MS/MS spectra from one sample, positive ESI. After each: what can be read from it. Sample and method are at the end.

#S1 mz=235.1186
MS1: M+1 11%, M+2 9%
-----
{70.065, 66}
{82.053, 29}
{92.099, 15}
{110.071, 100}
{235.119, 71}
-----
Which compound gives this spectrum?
[M+H]+ of C11H14N4O2: Cyclo(his-pro), O=C1C(Cc2cnc[nH]2)N=C(O)C2CCCN12. Likely class: Carboxylic acids and derivatives. Retention 16.2 min. Energy setting: 50.
Candidates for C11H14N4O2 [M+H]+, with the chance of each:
0.96 Cyclo(his-pro), O=C1C(Cc2cnc[nH]2)N=C(O)C2CCCN12
0.04 other
Annotated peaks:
70.065 = C4H8N+ pyrrolinium (proline/pyrrolidine immonium)
110.071 = C5H8N3+ histidine immonium
235.119 = C11H15N4O2+ precursor

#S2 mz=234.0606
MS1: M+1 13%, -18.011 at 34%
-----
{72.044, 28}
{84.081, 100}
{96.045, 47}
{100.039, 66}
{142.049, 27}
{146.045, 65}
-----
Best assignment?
Ion C8H12NO7+, likely [M+H]+ of C8H11NO7; structure open. Likely class: Carboxylic acids and derivatives. Retention 16.2 min. Energy setting: 50.
Annotated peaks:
72.044 = C3H6NO+
84.081 = C5H10N+
96.045 = C5H6NO+
100.039 = C4H6NO2+
142.049 = C6H8NO3+ (loss of C2H4O4)
146.045 = C5H8NO4+ (loss of C3H4O3)

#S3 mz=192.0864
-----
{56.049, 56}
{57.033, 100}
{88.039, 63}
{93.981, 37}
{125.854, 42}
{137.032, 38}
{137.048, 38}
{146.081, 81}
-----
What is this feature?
Ion C7H14NO5+, likely [M+H]+ of C7H13NO5; structure open. Likely class: Carboxylic acids and derivatives. Retention 16.2 min. Energy setting: 50.
Candidates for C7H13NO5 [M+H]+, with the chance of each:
0.06 CC(NC(C(=O)O)C(C)O)C(=O)O
0.05 CC(CO)NC(CC(=O)O)C(=O)O
0.89 other
Annotated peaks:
56.049 = C3H6N+
57.033 = C3H5O+
88.039 = C3H6NO2+
137.048 = C7H7NO2+•
146.081 = C6H12NO3+ (loss of CH2O2)

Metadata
Organism or sample type: Escherichia coli
MS platform: Thermo Orbitrap Exploris 240
Sample metadata: dose: 4x MIC; strain: clinical isolate; time: 4 h; material: culture supernatant
Data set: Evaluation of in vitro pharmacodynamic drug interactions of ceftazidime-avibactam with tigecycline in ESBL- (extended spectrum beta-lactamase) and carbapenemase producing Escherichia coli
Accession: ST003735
